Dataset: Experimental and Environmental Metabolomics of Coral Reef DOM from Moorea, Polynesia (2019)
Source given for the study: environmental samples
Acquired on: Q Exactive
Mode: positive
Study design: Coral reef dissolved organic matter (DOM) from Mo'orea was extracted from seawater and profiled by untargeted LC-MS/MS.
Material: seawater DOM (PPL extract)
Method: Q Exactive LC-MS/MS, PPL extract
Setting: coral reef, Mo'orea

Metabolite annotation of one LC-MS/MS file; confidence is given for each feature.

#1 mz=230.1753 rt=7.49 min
81.0701, 5 "C6H9+"; 93.0700, 6 "C7H9+"; 95.0856, 5 "C7H11+"; 97.0649, 7 "C6H9O+"; 107.0856, 8 "C8H11+"; 135.1169, 36 "C10H15+"; 152.1436, 18 "C10H18N+"; 153.1276, 24 "C10H17O+"; 163.1120, 7 "C11H15O+"; 170.1541, 8 "C10H20NO+"; 180.1384, 11 "C11H18NO+"; 198.1490, 100 "C11H20NO2+"
Likely formula C12H23NO3 ([M+H]+, ion C12H24NO3+). Likely class: Fatty Acyls. Confidence 1.00.

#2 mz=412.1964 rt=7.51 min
229.1227, 44 "C15H17O2+"; 257.1175, 55; 271.1333, 48 "C17H19O3+"; 289.1439, 45 "C17H21O4+"; 299.1283, 48 "C18H19O4+"; 299.1645, 57 "C19H23O3+"; 317.1387, 90 "C18H21O5+"; 317.1755, 48 "C19H25O4+"; 331.1545, 49 "C19H23O5+"; 335.1491, 48 "C18H23O6+"; 345.1333, 65 "C19H21O6+"; 345.1706, 64; 349.1649, 52 "C19H25O6+"; 359.1862, 58; 363.1442, 99 "C19H23O7+"; 377.1594, 100 "C20H25O7+"; 377.1974, 78; 395.1701, 83 "C20H27O8+"
Likely formula C20H26O8 ([M+NH4]+, ion C20H30NO8+). Confidence 0.97.

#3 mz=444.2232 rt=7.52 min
99.0442, 41 "C5H7O2+"; 229.1231, 42 "C15H17O2+"; 257.1176, 47; 271.1333, 54; 289.1440, 53; 299.1282, 57 "C18H19O4+"; 317.1388, 78 "C18H21O5+"; 331.1544, 74 "C19H23O5+"; 335.1494, 54 "C18H23O6+"; 345.1338, 50 "C19H21O6+"; 349.1652, 71 "C19H25O6+"; 359.1492, 53 "C20H23O6+"; 363.1440, 43 "C19H23O7+"; 367.1762, 41 "C19H27O7+"; 377.1599, 100 "C20H25O7+"; 391.1736, 50; 395.1707, 83 "C20H27O8+"; 409.1881, 70
Likely formula C21H30O9 ([M+NH4]+, ion C21H34NO9+). Confidence 0.93.

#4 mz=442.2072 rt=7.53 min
269.1177, 49; 287.1283, 62; 301.1440, 61 "C18H21O4+"; 315.1229, 67 "C18H19O5+"; 315.1595, 49 "C19H23O4+"; 329.1385, 68 "C19H21O5+"; 329.1755, 56 "C20H25O4+"; 347.1492, 88 "C19H23O6+"; 357.1707, 49; 361.1649, 55 "C20H25O6+"; 365.1600, 53 "C19H25O7+"; 375.1439, 85 "C20H23O7+"; 375.1818, 65; 379.1759, 54 "C20H27O7+"; 393.1548, 100 "C20H25O8+"; 407.1699, 93 "C21H27O8+"; 407.2086, 62; 425.1773, 53
Likely formula C21H28O9 ([M+NH4]+, ion C21H32NO9+). Confidence 0.95.

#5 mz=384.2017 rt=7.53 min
229.1227, 44; 243.1384, 43 "C16H19O2+"; 247.1332, 28 "C15H19O3+"; 257.1176, 33 "C16H17O3+"; 271.1333, 47 "C17H19O3+"; 275.1281, 31 "C16H19O4+"; 289.1438, 69 "C17H21O4+"; 299.1282, 28 "C18H19O4+"; 303.1596, 50 "C18H23O4+"; 307.1545, 52 "C17H23O5+"; 317.1387, 62 "C18H21O5+"; 321.1701, 53 "C18H25O5+"; 331.1541, 47 "C19H23O5+"; 331.1913, 39; 335.1494, 68 "C18H23O6+"; 349.1649, 100 "C19H25O6+"; 349.2021, 40; 367.1758, 82 "C19H27O7+"
The ion is C19H30NO7+. Confidence 1.00.

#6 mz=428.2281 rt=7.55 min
93.0700, 84 "C7H9+"; 95.0493, 50 "C6H7O+"; 121.0649, 59 "C8H9O+"; 255.1383, 55; 273.1488, 49; 283.1332, 51 "C18H19O3+"; 287.1645, 48 "C18H23O3+"; 301.1440, 63 "C18H21O4+"; 315.1595, 84 "C19H23O4+"; 333.1333, 56 "C18H21O6+"; 333.1702, 75 "C19H25O5+"; 343.1544, 61 "C20H23O5+"; 347.1862, 55 "C20H27O5+"; 361.1654, 99 "C20H25O6+"; 375.1805, 60 "C21H27O6+"; 379.1379, 53; 379.1761, 83 "C20H27O7+"; 393.1919, 100 "C21H29O7+"
Likely formula C21H30O8 ([M+NH4]+, ion C21H34NO8+). Confidence 0.96.

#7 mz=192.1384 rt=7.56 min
100.0758, 14 "C5H10NO+"; 119.0493, 77 "C8H7O+"; 192.1384, 100 "C12H18NO+ (precursor)"
[M+H]+ of C12H17NO: DEET, CCN(CC)C(=O)c1cccc(C)c1. Likely class: Benzene and substituted derivatives. Confidence 0.94.
Chance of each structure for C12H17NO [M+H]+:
0.94 DEET, CCN(CC)C(=O)c1cccc(C)c1
0.06 something else

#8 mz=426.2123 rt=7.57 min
243.1384, 32 "C16H19O2+"; 253.1232, 37; 271.1331, 44; 285.1490, 55 "C18H21O3+"; 299.1282, 46 "C18H19O4+"; 303.1597, 38 "C18H23O4+"; 313.1438, 63 "C19H21O4+"; 317.1387, 39 "C18H21O5+"; 331.1545, 82 "C19H23O5+"; 341.1387, 34 "C20H21O5+"; 345.1703, 53 "C20H25O5+"; 349.1654, 42 "C19H25O6+"; 359.1493, 68 "C20H23O6+"; 363.1809, 50 "C20H27O6+"; 373.1643, 44 "C21H25O6+"; 377.1601, 85 "C20H25O7+"; 391.1754, 100 "C21H27O7+"; 409.1866, 72 "C21H29O8+"
Likely formula C21H28O8 ([M+NH4]+, ion C21H32NO8+). Confidence 0.95.
